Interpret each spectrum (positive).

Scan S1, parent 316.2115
strong (>30%): 102.0918 [C5H12NO+] 316.2122 [C16H30NO5+ (precursor)]
medium (5-30%): 81.0705 [C6H9+] 123.1170 [C9H15+]
weak (<5%): 84.0814 [C5H10N+] 115.0396 128.1074
Ion C16H30NO5+, likely [M+H]+ of C16H29NO5; structure open. Estimated probability 0.91. Retention time: 3.3 min.
Possible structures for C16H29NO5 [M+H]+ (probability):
COC(=O)CCC(=O)OCCN1C(C)(C)CC(O)CC1(C)C, p=0.11
CC1(C)CC(OC(=O)CCCC(=O)O)CC(C)(C)N1CCO (in silico), p=0.03
COC(=O)CCC(=O)OC1CC(C)(C)N(CCO)C(C)(C)C1 (in silico), p=0.03
not listed, p=0.83

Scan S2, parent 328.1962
strong (>30%): 89.0602 [C4H9O2+] 117.0549 [C5H9O3+]
medium (5-30%): 103.0395 [C4H7O3+] 103.0757 [C5H11O2+] 133.0860 [C6H13O3+] 161.0808 [C7H13O4+] 311.1703 [C13H27O8+ (NH3 lost)]
weak (<5%): 87.0447 [C4H7O2+] 147.1013 177.1122 [C8H17O4+]
Ion C13H30NO8+, likely [M+NH4]+ of C13H26O8; structure open. Estimated probability 1.00. Retention time: 3.7 min.
Possible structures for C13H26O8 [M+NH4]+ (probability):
O=COCCOCCOCCOCCOCCOCCO, p=0.45
COC(=O)COCCOCCOCCOCCOCCO, p=0.11
not listed, p=0.44

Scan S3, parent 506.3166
strong (>30%): 89.0602 [C4H9O2+] 133.0860 [C6H13O3+]
medium (5-30%): 87.0445 [C4H7O2+] 101.0602 [C5H9O2+] 145.0861 [C7H13O3+] 177.1121 [C8H17O4+] 489.2905
weak (<5%): 189.1120 195.1225 [C8H19O5+] 239.1490
Ion C21H48NO12+, likely [M+NH4]+ of C21H44O12; structure open. Estimated probability 0.99. Retention time: 3.8 min.
Possible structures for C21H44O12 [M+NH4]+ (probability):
OCCOCCOCCOCCOCCOCC(O)COCCOCCOCCOCCO (in silico), p=0.06
OCCOCCOCCOCCOCCOCCOCC(O)COCCOCCOCCO (in silico), p=0.06
not listed, p=0.88

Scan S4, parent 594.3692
strong (>30%): 89.0603 [C4H9O2+] 133.0861 [C6H13O3+]
medium (5-30%): 87.0446 [C4H7O2+] 101.0600 [C5H9O2+] 145.0857 [C7H13O3+] 177.1120 [C8H17O4+]
weak (<5%): 83.0495 131.0708 189.1127 577.3412
Ion C25H56NO14+, likely [M+NH4]+ of C25H52O14; structure open. Likely class: Glycerolipids. Estimated probability 0.97. Retention time: 4.2 min.
Possible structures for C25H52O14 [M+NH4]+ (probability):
OCCOCCOCCOCCOCCOCCOCC(O)COCCOCCOCCOCCOCCO (in silico), p=0.07
OCCOCCOCCOCCOCCOCCOCCOCCOCCOCCOCCOCC(O)CO (in silico), p=0.05
COC(O)COCCOCCOCCOCCOCCOCCOCCOCCOCCOCCOCCO, p=0.04
OCCOCCOCCOCCOCCOCCOCCOCC(O)COCCOCCOCCOCCO (in silico), p=0.03
not listed, p=0.81

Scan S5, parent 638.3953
strong (>30%): 89.0602 [C4H9O2+] 133.0860 [C6H13O3+]
medium (5-30%): 87.0448 [C4H7O2+] 101.0603 [C5H9O2+] 145.0860 [C7H13O3+] 177.1123 [C8H17O4+]
weak (<5%): 99.0446 313.2599 519.7508 621.3685
Ion C27H60NO15+, likely [M+NH4]+ of C27H56O15; structure open. Estimated probability 0.95. Retention time: 4.3 min.
Possible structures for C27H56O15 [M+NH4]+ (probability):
OCCOCCOCCOCCOCCOCCOCCOCCOCCOCCOCCOCOCCOCCO, p=0.11
OCCOCCOCCOCCOCCOCCOCC(O)COCCOCCOCCOCCOCCOCCO (in silico), p=0.10
not listed, p=0.79

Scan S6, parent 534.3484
strong (>30%): 89.0603 [C4H9O2+] 133.0861 [C6H13O3+]
medium (5-30%): 87.0445 [C4H7O2+] 103.0760 [C5H11O2+] 177.1128 [C8H17O4+]
weak (<5%): 130.0117 131.0706 147.1020 271.9542 523.4030
Ion C23H52NO12+, likely [M+NH4]+ of C23H48O12; structure open. Likely class: Organooxygen compounds. Estimated probability 0.99. Retention time: 4.6 min.
Possible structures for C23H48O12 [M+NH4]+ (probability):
CC(O)COCCOCCOCCOCCOCCOCCOCCOCCOCCOCCO, p=0.30
COCCOCCOCCOCCOCCOCCOCCOCCOCCOCCOCCO, p=0.28
OCCCOCCOCCOCCOCCOCCOCCOCCOCCOCCOCCO, p=0.12
CC(CO)OCCOCCOCCOCCOCCOCCOCCOCCOCCOCCO (in silico), p=0.03
not listed, p=0.27

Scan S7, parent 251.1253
strong (>30%): 89.0603 [C4H9O2+] 251.1261 [C12H20NaO4+ (precursor)]
medium (5-30%): 93.0704 [C7H9+] 133.0859 [C6H13O3+] 133.1017 [C10H13+] 135.0808 [C9H11O+] 145.1012 [C11H13+] 191.1056 [C10H16NaO2+ (C2H4O2 lost)] 233.1174 233.1513
Ion C12H20NaO4+, likely [M+Na]+ of C12H20O4; structure open. Estimated probability 0.92. Retention time: 5.5 min.

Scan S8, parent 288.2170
strong (>30%): 139.1118 [C9H15O+] 156.1384 [C9H18NO+] 174.1490 [C9H20NO2+]
medium (5-30%): 81.0706 [C6H9+] 95.0860 [C7H11+] 109.1017 [C8H13+] 121.1014 155.1067 [C9H15O2+] 157.1224 [C9H17O2+] 173.1173 [C9H17O3+]
Composition C15H30NO4+; not identified further. Estimated probability 0.99. Retention time: 5.7 min.

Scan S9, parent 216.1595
strong (>30%): 135.1169 [C10H15+ (CH7NO3 lost)] 152.1434 [C10H18N+ (CH2O2 + H2O lost)] 198.1489 [C11H20NO2+ (H2O lost)]
medium (5-30%): 93.0704 [C7H9+] 107.0859 [C8H11+] 153.1274 [C10H17O+ (CH5NO2 lost)] 163.1118 [C11H15O+ (2 H2O + NH3 lost)] 170.1541 [C10H20NO+ (CH2O2 lost)] 180.1383 [C11H18NO+ (2 H2O lost)] 181.1224 [C11H17O2+ (H2O + NH3 lost)]
Ion C11H22NO3+, likely [M+H]+ of C11H21NO3; structure open. Estimated probability 1.00. Retention time: 5.7 min.
Possible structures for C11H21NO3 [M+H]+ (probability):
11-amino-11-oxoundecanoic acid, NC(=O)CCCCCCCCCC(=O)O (in silico), p=0.19
11-amino-2-oxoundecanoic acid, NCCCCCCCCCC(=O)C(=O)O, p=0.03
not listed, p=0.78

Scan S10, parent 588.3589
strong (>30%): 201.1120 [C10H17O4+] 215.1278 [C11H19O4+]
medium (5-30%): 83.0860 [C6H11+] 89.0602 [C4H9O2+] 111.0806 [C7H11O+] 133.0860 [C6H13O3+] 183.1023 [C10H15O3+] 245.1379 289.1632 313.1701
Ion C26H54NO13+, likely [M+NH4]+ of C26H50O13; structure open. Estimated probability 0.97. Retention time: 6.2 min.

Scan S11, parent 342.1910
strong (>30%): 88.0762 [C4H10NO+] 123.1170 [C9H15+]
medium (5-30%): 81.0705 [C6H9+] 107.0857 [C8H11+] 134.0813 [C5H12NO3+] 140.1435 [C9H18N+] 149.0963 [C10H13O+] 154.1228 [C9H16NO+] 155.1259 310.1653 [C16H24NO5+ (CH4O lost)]
Composition C17H28NO6+; not identified further. Estimated probability 0.95. Retention time: 6.2 min.

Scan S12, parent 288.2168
strong (>30%): 139.1118 [C9H15O+] 156.1384 [C9H18NO+] 174.1489 [C9H20NO2+]
medium (5-30%): 81.0705 [C6H9+] 95.0861 [C7H11+] 97.0653 [C6H9O+] 109.1015 [C8H13+] 121.1014 155.1066 [C9H15O2+] 157.1224 [C9H17O2+]
Composition C15H30NO4+; not identified further. Estimated probability 0.99. Retention time: 6.4 min.

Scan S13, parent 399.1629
strong (>30%): 399.1624 [C17H28NaO9+ (precursor)]
medium (5-30%): 195.0629 [C8H12NaO4+] 209.0784 [C9H14NaO4+] 213.0734 [C8H14NaO5+] 227.0893 [C9H16NaO5+] 295.1153 [C13H20NaO6+] 313.1262 [C13H22NaO7+ (C4H6O2 lost)]
weak (<5%): 171.0209 202.0628 [C12H10O3+•] 281.0982
Ion C17H28NaO9+, likely [M+Na]+ of C17H28O9; structure open. Likely class: Carboxylic acids and derivatives. Estimated probability 0.96. Retention time: 6.8 min.
Possible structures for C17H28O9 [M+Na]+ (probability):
COC(=O)CC(C)OC(=O)CC(C)OC(=O)CC(C)OC(=O)CC(C)O (in silico), p=0.20
not listed, p=0.80

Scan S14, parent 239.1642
strong (>30%): 95.0496 [C6H7O+] 105.0338 113.0600 [C6H9O2+] 121.1013 123.0806 [C8H11O+] 145.1012 [C11H13+ (C3H10O3 lost)] 161.1325 [C12H17+ (C2H6O3 lost)] 163.0753 221.1531 239.1630 [C14H23O3+ (precursor)]
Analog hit: 7-methylidene-10-oxo-4-propan-2-ylundec-5-enoic acid | C=C(C=CC(CCC(=O)O)C(C)C)CCC(C)=O | [M+H]+ | delta -14.0157 | -CH2. Likely C14H22O3, observed as [M+H]+. Treat the relationship as a lead only. Retention time: 7.0 min.

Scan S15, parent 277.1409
strong (>30%): 277.1404 [C14H22NaO4+ (precursor)]
medium (5-30%): 95.0859 [C7H11+] 107.0858 [C8H11+] 119.0859 [C9H11+] 133.1012 [C10H13+] 157.0495 [C7H9O4+] 201.1483 [C11H21O3+ (C3HNaO lost)] 231.1373 259.1324 259.1692
Ion C14H22NaO4+, likely [M+Na]+ of C14H22O4; structure open. Estimated probability 0.93. Retention time: 7.1 min.

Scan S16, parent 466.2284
strong (>30%): 87.0446 [C4H7O2+] 155.0702 [C8H11O3+] 173.0808 [C8H13O4+] 259.1176 [C12H19O6+]
medium (5-30%): 105.0550 [C4H9O3+] 111.0444 [C6H7O2+] 187.0964 [C9H15O4+] 191.0916 [C8H15O5+] 245.1381 277.1279
Ion C20H36NO11+, likely [M+NH4]+ of C20H32O11; structure open. Estimated probability 0.99. Retention time: 7.1 min.
Possible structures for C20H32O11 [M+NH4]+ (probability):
CC(O)CC(=O)OC(C)CC(=O)OC(C)CC(=O)OC(C)CC(=O)OC(C)CC(=O)O, p=0.34
not listed, p=0.66

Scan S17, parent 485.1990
strong (>30%): 295.1152 [C13H20NaO6+] 485.1995 [C21H34NaO11+ (precursor)]
medium (5-30%): 195.0632 [C8H12NaO4+] 209.0785 [C9H14NaO4+] 213.0737 [C8H14NaO5+] 281.0994 299.1106 [C12H20NaO7+] 313.1263 [C13H22NaO7+] 381.1509 399.1623
Ion C21H34NaO11+, likely [M+Na]+ of C21H34O11; structure open. Likely class: Carboxylic acids and derivatives. Estimated probability 0.97. Retention time: 7.7 min.
Possible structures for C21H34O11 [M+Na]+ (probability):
COC(=O)CC(C)OC(=O)CC(C)OC(=O)CC(C)OC(=O)CC(C)OC(=O)CC(C)O (in silico), p=0.20
not listed, p=0.80

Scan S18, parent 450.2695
strong (>30%): 97.1016 [C7H13+] 125.0963 [C8H13O+] 189.1122 [C9H17O4+] 227.1277 [C12H19O4+] 245.1382 [C12H21O5+] 415.2330 [C21H35O8+ (H2O + NH3 lost)]
medium (5-30%): 98.0604 144.0656 171.1018 [C9H15O3+] 397.2229 [C21H33O7+ (2 H2O + NH3 lost)]
Composition C21H40NO9+; not identified further. Estimated probability 1.00. Retention time: 7.9 min.

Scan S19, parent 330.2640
strong (>30%): 85.0290 [C4H5O2+] 330.2636 [C18H36NO4+ (precursor)]
medium (5-30%): 81.0705 [C6H9+] 84.0815 [C5H10N+] 95.0860 [C7H11+] 216.1955 263.1649 271.1902 277.1781
weak (<5%): 93.0701 [C7H9+]
Level 3: CAR 11:0 | C18H35NO4 | [M+H]+. Retention time: 8.4 min.

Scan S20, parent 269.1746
strong (>30%): 111.0444 197.1326 [C15H17+ (H8O4 lost)] 215.1429 [C15H19O+ (3 H2O lost)] 233.1535 [C15H21O2+ (2 H2O lost)] 251.1639
medium (5-30%): 97.0653 [C6H9O+] 119.0857 [C9H11+] 121.1014 131.0855 [C10H11+] 149.0961 [C10H13O+]
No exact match. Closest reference: FA 18:2;O3 ([M+H-H2O]+ 311.2217), shifted by -42.0470 (-C3H6). Ion formula C15H25O4+. Treat the relationship as a lead only. Retention time: 8.5 min.

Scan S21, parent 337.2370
strong (>30%): 93.0704 [C7H9+] 107.0859 [C8H11+] 121.1014 149.1325 [C11H17+]
medium (5-30%): 81.0705 [C6H9+] 95.0860 [C7H11+] 109.1017 [C8H13+] 119.0858 [C9H11+] 171.1019 [C9H15O3+] 337.2397 [C20H33O4+ (precursor)]
Composition C20H33O4+; not identified further. Estimated probability 1.00. Retention time: 8.6 min.

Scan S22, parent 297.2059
strong (>30%): 95.0496 [C6H7O+] 113.0600 [C6H9O2+]
medium (5-30%): 95.0860 [C7H11+] 100.0762 119.0857 [C9H11+] 121.1014 145.1011 [C11H13+] 171.1018 [C9H15O3+] 185.1328 [C14H17+] 203.1432 [C14H19O+ (C3H10O3 lost)]
Composition C17H29O4+; not identified further. Estimated probability 0.91. Retention time: 9.1 min.

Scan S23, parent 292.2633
strong (>30%): 163.1117 [C11H15O+] 177.1274 [C12H17O+] 247.2056 [C17H27O+ (C2H7N lost)] 292.2632 [C19H34NO+ (precursor)]
medium (5-30%): 98.9846 135.0807 [C9H11O+] 149.0964 [C10H13O+] 191.1428 [C13H19O+] 199.1325
weak (<5%): 93.0705 [C7H9+]
Composition C19H34NO+; not identified further. Estimated probability 1.00. Retention time: 9.2 min.

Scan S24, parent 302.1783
strong (>30%): 116.0709 [C5H10NO2+] 169.1046 [C10H17S+] 215.1101 [C11H19O2S+ (C4H9NO lost)]
medium (5-30%): 102.0554 [C4H8NO2+] 127.0577 [C7H11S+] 135.1169 [C10H15+] 183.1380 [C11H19O2+] 186.1312 [C10H20NS+] 232.1366 [C11H22NO2S+ (C4H6O lost)] 253.1797 [C15H25O3+ (H3NS lost)]
Ion C15H28NO3S+, likely [M+H]+ of C15H27NO3S; structure open. Likely class: Carboxylic acids and derivatives. Estimated probability 0.92. Retention time: 9.5 min.

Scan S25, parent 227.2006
strong (>30%): 81.0705 [C6H9+] 95.0860 [C7H11+] 109.1015 [C8H13+] 227.2004 [C14H27O2+ (precursor)]
medium (5-30%): 83.0861 [C6H11+] 93.0705 [C7H9+] 107.0859 [C8H11+] 121.1014 135.1169 149.1326 [C11H17+ (C3H10O2 lost)]
Ion C14H27O2+, likely [M+H]+ of C14H26O2; structure open. Estimated probability 0.96. Retention time: 9.9 min.

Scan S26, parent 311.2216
strong (>30%): 95.0860 [C7H11+] 121.1014 275.2007 [C18H27O2+ (2 H2O lost)] 293.2125 [C18H29O3+ (H2O lost)]
medium (5-30%): 81.0705 [C6H9+] 93.0703 [C7H9+] 107.0859 [C8H11+] 149.0598 [C9H9O2+] 173.1326 239.1795 [C18H23+ (H8O4 lost)]
Composition C18H31O4+; not identified further. Estimated probability 1.00. Retention time: 10.0 min.

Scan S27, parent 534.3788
strong (>30%): 100.1125 [C6H14N+] 146.1176 [C7H16NO2+]
medium (5-30%): 95.0861 [C7H11+] 107.0859 [C8H11+] 109.0651 [C7H9O+] 109.1015 [C8H13+] 121.1013 135.0805 [C9H11O+] 159.1170 [C12H15+] 534.3776 [C31H52NO6+ (precursor)]
Composition C31H52NO6+; not identified further. Estimated probability 0.94. Retention time: 10.1 min.

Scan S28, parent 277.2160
strong (>30%): 81.0706 [C6H9+] 93.0704 [C7H9+] 95.0860 [C7H11+] 107.0859 [C8H11+] 121.1015 135.1171 [C10H15+] 175.0578 189.0733 203.0890 277.2156 [C18H29O2+ (precursor)]
Composition C18H29O2+; not identified further. Possibly formed in the source. Estimated probability 1.00. Retention time: 10.2 min.

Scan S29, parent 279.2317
strong (>30%): 81.0705 [C6H9+] 93.0704 [C7H9+] 95.0861 [C7H11+] 107.0859 [C8H11+] 109.1015 [C8H13+] 121.1015 135.1170 [C10H15+] 279.2307 [C18H31O2+ (precursor)]
medium (5-30%): 79.0549 [C6H7+] 123.1170 [C9H15+]
Lipid FA 18:3 (C18H30O2, [M+H]+), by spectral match. Retention time: 10.2 min.

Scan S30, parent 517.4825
strong (>30%): 81.0705 [C6H9+] 83.0861 [C6H11+] 95.0860 [C7H11+] 97.1017 [C7H13+] 109.1016 [C8H13+] 123.1171 [C9H15+] 236.1370
medium (5-30%): 121.1014 135.1170 [C10H15+] 445.4419 [C31H57O+ (H8O4 lost)]
Ion C31H65O5+, likely [M+H]+ of C31H64O5; structure open. Estimated probability 0.95. Retention time: 10.8 min.

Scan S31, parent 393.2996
strong (>30%): 95.0496 [C6H7O+] 113.0601 [C6H9O2+] 221.1537 [C14H21O2+]
medium (5-30%): 81.0705 [C6H9+] 109.1015 [C8H13+] 121.1014 145.1013 [C11H13+] 185.1326 [C14H17+] 203.1430 [C14H19O+] 239.1642 [C14H23O3+]
Composition C24H41O4+; not identified further. Estimated probability 0.95. Retention time: 10.9 min.

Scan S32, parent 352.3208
strong (>30%): 81.0705 [C6H9+] 95.0861 [C7H11+] 109.1015 [C8H13+] 170.1539 [C10H20NO+] 335.2944
medium (5-30%): 83.0862 [C6H11+] 93.0705 [C7H9+] 123.1171 [C9H15+] 135.1169 [C10H15+] 317.2841 [C22H37O+ (H2O + NH3 lost)]
Composition C22H42NO2+; not identified further. Estimated probability 1.00. Retention time: 11.0 min.

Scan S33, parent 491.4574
strong (>30%): 210.1853 [C13H24NO+]
medium (5-30%): 89.0603 133.0861 227.2119 [C13H27N2O+]
weak (<5%): 81.0705 95.0860 474.4319
Composition C31H59N2O2+; not identified further. Estimated probability 0.95. Retention time: 11.6 min.

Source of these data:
Source given for the study: environmental samples
Instrument: Q Exactive
Study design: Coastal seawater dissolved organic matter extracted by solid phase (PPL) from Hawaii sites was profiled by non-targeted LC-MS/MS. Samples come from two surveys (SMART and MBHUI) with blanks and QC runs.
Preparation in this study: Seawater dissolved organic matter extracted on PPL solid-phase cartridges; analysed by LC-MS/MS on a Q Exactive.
Extract: PPL solid phase extraction
Setting: coastal survey (MBHUI)
Material: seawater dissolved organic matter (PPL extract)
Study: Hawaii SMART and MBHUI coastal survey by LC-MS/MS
Tags: DOM, Hawaii, Non-targeted LC-MS/MS
